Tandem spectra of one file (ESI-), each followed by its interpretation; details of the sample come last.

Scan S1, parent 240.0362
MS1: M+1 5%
59.014 <5> "C2H3O2-"; 61.988 <100>; 91.043 <1>; 96.922 <1>; 98.025 <3>; 105.122 <1>
Identity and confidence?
Best ion formula, uncertain: C6H10NO9-. Observed at 220 s. CE 77.

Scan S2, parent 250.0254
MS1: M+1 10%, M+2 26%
57.941 <2>; 61.988 <13>; 74.025 <100> "C2H4NO2-"; 107.049 <2>; 131.984 <3>; 172.177 <2>; 192.067 <40> "C10H10NO3-"; 206.155 <2>; 218.915 <2>
What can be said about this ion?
Composition C10H10ClNNaO3-; not identified further. This ion alone may not settle the call. Observed at 226 s. CE 77.

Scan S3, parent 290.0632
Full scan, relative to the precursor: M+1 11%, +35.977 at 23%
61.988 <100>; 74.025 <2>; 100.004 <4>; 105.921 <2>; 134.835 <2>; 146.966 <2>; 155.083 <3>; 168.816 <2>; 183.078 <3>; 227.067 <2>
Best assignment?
Level 4: C9H12N3O8-. Observed at 234 s. CE 77.

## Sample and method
Species: Mus musculus
MS platform: Thermo orbitrap exploris 240
Material: differentiated brown adipocytes
Time: 2 h
Treatment: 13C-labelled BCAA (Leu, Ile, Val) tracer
Genotype: MBC knockout
Sample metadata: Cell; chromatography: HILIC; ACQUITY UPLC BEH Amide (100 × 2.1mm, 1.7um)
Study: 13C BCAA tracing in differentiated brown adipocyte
